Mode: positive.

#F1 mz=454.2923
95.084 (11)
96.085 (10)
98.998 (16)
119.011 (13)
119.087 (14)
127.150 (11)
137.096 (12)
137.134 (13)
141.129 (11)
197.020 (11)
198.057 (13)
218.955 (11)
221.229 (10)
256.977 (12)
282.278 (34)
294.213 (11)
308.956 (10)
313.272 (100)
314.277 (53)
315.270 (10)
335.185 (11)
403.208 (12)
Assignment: LPE 16:0, C21H44NO7P, [M+H]+; lysophosphatidylethanolamine by its class-specific fragments. Observed at 400 s.
Peaks:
- 119.087 C9H11+
- 137.096 C9H13O+
- 137.134 C10H17+
- 197.020 C5H10O6P+
- 282.278 C18H36NO+
- 313.272 C19H37O3+

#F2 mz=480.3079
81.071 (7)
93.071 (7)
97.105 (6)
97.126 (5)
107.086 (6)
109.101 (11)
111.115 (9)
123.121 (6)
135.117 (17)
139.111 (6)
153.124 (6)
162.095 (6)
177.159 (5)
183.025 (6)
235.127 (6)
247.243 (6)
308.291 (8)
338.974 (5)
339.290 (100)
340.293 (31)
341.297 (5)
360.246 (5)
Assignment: LPE 18:1, C23H46NO7P, [M+H]+; lysophosphatidylethanolamine by its class-specific fragments. Observed at 405 s.
Peaks:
- 93.071 C7H9+
- 107.086 C8H11+
- 109.101 C8H13+
- 135.117 C10H15+
- 139.111 C9H15O+
- 247.243 C18H31+
- 339.290 C21H39O3+

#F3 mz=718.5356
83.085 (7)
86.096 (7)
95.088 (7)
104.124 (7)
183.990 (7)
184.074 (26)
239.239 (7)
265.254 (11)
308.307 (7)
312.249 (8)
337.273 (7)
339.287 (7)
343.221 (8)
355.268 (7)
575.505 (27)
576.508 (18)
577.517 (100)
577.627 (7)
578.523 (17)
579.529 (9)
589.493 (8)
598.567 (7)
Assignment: The ion is C39H77NO8P+. Class: Glycerophospholipids. Observed at 476 s.
Peaks:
- 83.085 C6H11+
- 86.096 C5H12N+
- 265.254 C18H33O+
- 337.273 C21H37O3+
- 339.287 C21H39O3+
- 575.505 C37H67O4+
- 576.508 C33H71NO4P+
- 577.517 C37H69O4+
- 589.493 C34H70O5P+

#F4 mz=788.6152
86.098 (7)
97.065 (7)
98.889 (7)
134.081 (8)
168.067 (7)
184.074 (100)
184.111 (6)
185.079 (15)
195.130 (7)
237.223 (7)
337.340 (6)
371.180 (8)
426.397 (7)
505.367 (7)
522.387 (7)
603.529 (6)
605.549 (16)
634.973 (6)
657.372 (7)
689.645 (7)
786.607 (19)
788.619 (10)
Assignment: [M+H]+ of PC 36:1, C44H86NO8P (rule-based lipid annotation). Only the total of carbons and double bonds is known. Observed at 485 s.
Peaks:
- 86.098 C5H12N+
- 97.065 C6H9O+
- 134.081 C5H12NO3+
- 168.067 C8H10NO3+
- 184.074 C5H15NO4P+
- 237.223 C16H29O+
- 426.397 C26H52NO3+
- 505.367 C27H54O6P+
- 605.549 C39H73O4+
- 788.619 C44H87NO8P+ (precursor)

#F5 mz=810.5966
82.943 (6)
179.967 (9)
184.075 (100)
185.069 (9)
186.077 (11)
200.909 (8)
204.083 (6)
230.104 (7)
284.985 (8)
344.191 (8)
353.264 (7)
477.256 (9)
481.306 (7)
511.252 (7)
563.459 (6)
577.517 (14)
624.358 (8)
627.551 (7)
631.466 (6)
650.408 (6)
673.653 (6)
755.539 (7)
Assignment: Lipid: PC 38:4 (C46H84NO8P, [M+H]+). Only the total of carbons and double bonds is known. Observed at 505 s.
Peaks:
- 230.104 C10H16NO5+
- 481.306 C27H46O5P+
- 563.459 C35H64O3P+
- 577.517 C37H69O4+
- 631.466 C35H68O7P+
- 673.653 C45H85O3+

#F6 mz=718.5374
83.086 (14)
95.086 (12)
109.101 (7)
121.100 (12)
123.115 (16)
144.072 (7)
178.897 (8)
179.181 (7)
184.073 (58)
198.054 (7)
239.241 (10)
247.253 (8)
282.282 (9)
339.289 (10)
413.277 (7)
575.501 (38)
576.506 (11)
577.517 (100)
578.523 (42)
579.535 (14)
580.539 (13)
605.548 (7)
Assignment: The ion is C39H77NO8P+. Class: Glycerophospholipids. Observed at 507 s.
Peaks:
- 83.086 C6H11+
- 95.086 C7H11+
- 109.101 C8H13+
- 121.100 C9H13+
- 184.073 C5H15NO4P+
- 339.289 C21H39O3+
- 575.501 C37H67O4+
- 577.517 C37H69O4+
- 579.535 C37H71O4+

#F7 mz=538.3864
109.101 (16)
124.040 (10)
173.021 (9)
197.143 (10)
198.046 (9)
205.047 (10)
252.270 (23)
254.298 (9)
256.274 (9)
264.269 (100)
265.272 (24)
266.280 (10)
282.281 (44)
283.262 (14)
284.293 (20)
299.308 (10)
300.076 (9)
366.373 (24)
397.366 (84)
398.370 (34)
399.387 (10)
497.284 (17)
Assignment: Fragments are those of a lysophosphatidylethanolamine. Mass fits LPE 22:0, C27H56NO7P, as [M+H]+. The spectrum gives chain length, not branching or attachment site. Observed at 533 s.
Peaks:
- 109.101 C8H13+
- 124.040 C6H6NO2+
- 173.021 C3H10O6P+
- 205.047 C4H14O7P+
- 252.270 C17H34N+
- 264.269 C18H34N+
- 282.281 C18H36NO+
- 283.262 C18H35O2+
- 284.293 C18H38NO+
- 366.373 C24H48NO+
- 397.366 C25H49O3+
- 399.387 C25H51O3+

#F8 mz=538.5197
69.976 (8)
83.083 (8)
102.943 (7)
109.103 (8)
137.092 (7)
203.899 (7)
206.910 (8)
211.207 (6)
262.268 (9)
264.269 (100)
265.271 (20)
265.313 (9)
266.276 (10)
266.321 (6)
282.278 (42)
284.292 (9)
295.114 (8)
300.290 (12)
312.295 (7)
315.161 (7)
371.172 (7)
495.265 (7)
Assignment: Fragments are those of a ceramide. Mass fits Cer 18:1;O2/16:0, C34H67NO3, as [M+H]+. Double-bond positions are not determined. Observed at 562 s.
Peaks:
- 211.207 C14H27O+
- 264.269 C18H34N+
- 282.278 C18H36NO+
- 300.290 C18H38NO2+

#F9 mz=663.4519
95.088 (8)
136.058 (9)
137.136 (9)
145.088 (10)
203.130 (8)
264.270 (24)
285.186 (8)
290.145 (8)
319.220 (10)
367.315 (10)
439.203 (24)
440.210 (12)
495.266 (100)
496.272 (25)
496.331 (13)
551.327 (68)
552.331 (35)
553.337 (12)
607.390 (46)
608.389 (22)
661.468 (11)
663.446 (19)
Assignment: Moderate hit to Tris(2,4-di-tert-butylphenyl)phosphate, CC(C)(C)c1ccc(OP(=O)(Oc2ccc(C(C)(C)C)cc2C(C)(C)C)Oc2ccc(C(C)(C)C)cc2C(C)(C)C)c(C(C)(C)C)c1; C42H63O4P as [M+H]+. The formula is firmer than the structure. Class: Organic acids and derivatives / Organic phosphoric acids and derivatives. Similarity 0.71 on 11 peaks. Observed at 580 s.
Peaks:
- 439.203 C26H32O4P+
- 495.266 C30H40O4P+
- 551.327 C34H48O4P+
- 607.390 C38H56O4P+

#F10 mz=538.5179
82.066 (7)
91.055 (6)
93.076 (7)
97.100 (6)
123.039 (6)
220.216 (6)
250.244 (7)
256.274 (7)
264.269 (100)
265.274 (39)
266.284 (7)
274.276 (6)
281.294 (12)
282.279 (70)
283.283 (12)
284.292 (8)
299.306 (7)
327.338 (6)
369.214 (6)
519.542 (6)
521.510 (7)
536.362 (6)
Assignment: Fragments are those of a ceramide. Mass fits Cer 18:1;O2/16:0, C34H67NO3, as [M+H]+. Double-bond positions are not determined. Observed at 590 s.
Peaks:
- 82.066 C5H8N+
- 91.055 C7H7+
- 97.100 C7H13+
- 264.269 C18H34N+
- 266.284 C18H36N+
- 274.276 C16H36NO2+
- 282.279 C18H36NO+
- 284.292 C18H38NO+

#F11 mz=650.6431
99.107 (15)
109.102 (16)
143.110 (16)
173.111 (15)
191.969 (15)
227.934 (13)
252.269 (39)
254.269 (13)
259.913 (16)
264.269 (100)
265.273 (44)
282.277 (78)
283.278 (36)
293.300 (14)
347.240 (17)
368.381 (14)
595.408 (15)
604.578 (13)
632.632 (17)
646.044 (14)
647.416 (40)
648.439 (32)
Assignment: Level 3: Cer 18:1;O2/24:0 | C42H83NO3 | [M+H]+. Double-bond positions are not determined. Observed at 606 s.
Peaks:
- 109.102 C8H13+
- 252.269 C17H34N+
- 264.269 C18H34N+
- 282.277 C18H36NO+
- 632.632 C42H82NO2+

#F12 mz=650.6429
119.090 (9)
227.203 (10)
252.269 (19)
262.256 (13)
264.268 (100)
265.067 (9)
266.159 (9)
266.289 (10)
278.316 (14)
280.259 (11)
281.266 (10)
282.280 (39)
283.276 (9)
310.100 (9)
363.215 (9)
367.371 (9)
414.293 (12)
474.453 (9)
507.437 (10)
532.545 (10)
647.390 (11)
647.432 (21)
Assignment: Head-group and chain ions give ceramide: Cer 18:1;O2/24:0, C42H83NO3, [M+H]+. Observed at 637 s.
Peaks:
- 252.269 C17H34N+
- 264.268 C18H34N+
- 282.280 C18H36NO+
- 532.545 C36H70NO+

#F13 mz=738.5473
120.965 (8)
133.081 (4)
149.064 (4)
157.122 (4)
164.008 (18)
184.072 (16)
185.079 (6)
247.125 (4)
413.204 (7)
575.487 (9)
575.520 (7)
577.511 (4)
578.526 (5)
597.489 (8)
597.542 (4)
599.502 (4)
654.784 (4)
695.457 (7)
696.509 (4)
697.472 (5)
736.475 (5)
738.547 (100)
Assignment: [M+H]+ of PC O-34:5, C42H76NO7P (rule-based lipid annotation). Observed at 641 s.
Peaks:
- 157.122 C9H17O2+
- 184.072 C5H15NO4P+
- 599.502 C39H67O4+
- 738.547 C42H77NO7P+ (precursor)

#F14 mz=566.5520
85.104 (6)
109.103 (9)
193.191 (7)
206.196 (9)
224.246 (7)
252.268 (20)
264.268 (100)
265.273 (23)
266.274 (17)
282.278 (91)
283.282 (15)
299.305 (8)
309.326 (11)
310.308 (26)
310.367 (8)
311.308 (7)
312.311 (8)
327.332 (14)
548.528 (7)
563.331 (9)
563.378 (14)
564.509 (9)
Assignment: Head-group and chain ions give ceramide: Cer 18:1;O2/18:0, C36H71NO3, [M+H]+. Observed at 674 s.
Peaks:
- 252.268 C17H34N+
- 264.268 C18H34N+
- 282.278 C18H36NO+
- 310.308 C20H40NO+

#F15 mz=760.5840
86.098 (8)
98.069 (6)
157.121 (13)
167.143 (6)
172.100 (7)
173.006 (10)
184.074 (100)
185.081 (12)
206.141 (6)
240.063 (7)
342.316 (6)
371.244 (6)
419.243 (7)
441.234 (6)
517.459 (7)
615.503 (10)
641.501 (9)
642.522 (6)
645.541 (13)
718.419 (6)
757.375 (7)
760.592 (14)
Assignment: Lipid: PC 34:1 (C42H82NO8P, [M+H]+). Observed at 675 s.
Peaks:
- 86.098 C5H12N+
- 157.121 C9H17O2+
- 167.143 C11H19O+
- 184.074 C5H15NO4P+
- 185.081 C9H13O4+
- 240.063 C7H15NO6P+
- 342.316 C24H40N+
- 517.459 C34H61O3+
- 615.503 C39H67O5+
- 642.522 C37H73NO5P+
- 760.592 C42H83NO8P+ (precursor)

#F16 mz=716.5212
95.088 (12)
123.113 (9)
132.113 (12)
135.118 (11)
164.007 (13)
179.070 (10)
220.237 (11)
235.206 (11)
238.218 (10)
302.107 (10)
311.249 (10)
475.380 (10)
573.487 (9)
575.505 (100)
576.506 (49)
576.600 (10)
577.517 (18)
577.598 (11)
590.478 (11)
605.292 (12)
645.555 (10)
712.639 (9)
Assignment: The ion is C39H75NO8P+. Class: Glycerophospholipids. Observed at 679 s.
Peaks:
- 135.118 C10H15+
- 179.070 C10H11O3+
- 235.206 C16H27O+
- 238.218 C15H28NO+
- 475.380 C30H51O4+
- 573.487 C37H65O4+
- 575.505 C37H67O4+
- 577.517 C37H69O4+
- 590.478 C36H64NO5+

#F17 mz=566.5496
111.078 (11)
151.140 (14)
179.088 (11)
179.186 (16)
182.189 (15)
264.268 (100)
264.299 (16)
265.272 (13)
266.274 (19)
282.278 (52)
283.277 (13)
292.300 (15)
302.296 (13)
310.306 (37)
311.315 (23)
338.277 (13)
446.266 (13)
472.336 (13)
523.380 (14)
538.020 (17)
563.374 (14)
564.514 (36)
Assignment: Cer 18:1;O2/18:0, C36H71NO3, [M+H]+; ceramide by its class-specific fragments. Double-bond positions are not determined. Observed at 726 s.
Peaks:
- 182.189 C12H24N+
- 264.268 C18H34N+
- 282.278 C18H36NO+
- 292.300 C20H38N+

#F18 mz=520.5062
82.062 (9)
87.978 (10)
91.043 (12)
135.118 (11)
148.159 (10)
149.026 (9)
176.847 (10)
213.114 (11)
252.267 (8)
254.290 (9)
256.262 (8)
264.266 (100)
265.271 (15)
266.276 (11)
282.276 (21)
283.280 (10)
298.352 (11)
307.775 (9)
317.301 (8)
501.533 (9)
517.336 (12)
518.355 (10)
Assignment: ceramide; Cer 18:1;O2/16:0; C34H67NO3; [M+H-H2O]+. Double-bond positions are not determined. Observed at 752 s.
Peaks:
- 135.118 C10H15+
- 252.267 C17H34N+
- 256.262 C16H34NO+

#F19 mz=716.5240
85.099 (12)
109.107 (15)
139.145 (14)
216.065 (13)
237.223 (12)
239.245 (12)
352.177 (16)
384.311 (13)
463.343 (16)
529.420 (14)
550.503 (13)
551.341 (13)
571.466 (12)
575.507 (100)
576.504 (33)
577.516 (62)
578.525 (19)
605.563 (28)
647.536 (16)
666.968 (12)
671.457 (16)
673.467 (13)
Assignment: Fragments are those of a phosphatidylethanolamine. Mass fits PE 34:2, C39H74NO8P, as [M+H]+. Observed at 783 s.
Peaks:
- 237.223 C16H29O+
- 384.311 C22H42NO4+
- 463.343 C28H47O5+
- 550.503 C38H64NO+
- 575.507 C37H67O4+
- 577.516 C37H69O4+

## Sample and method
Organism listed for the study: Homo sapiens
Mass spectrometer: maXis
Preparation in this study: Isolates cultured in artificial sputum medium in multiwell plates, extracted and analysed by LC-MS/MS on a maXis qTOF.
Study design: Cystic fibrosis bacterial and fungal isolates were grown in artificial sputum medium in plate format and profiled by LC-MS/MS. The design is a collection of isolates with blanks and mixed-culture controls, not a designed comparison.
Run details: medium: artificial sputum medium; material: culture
Study: CF Strains ASM Media
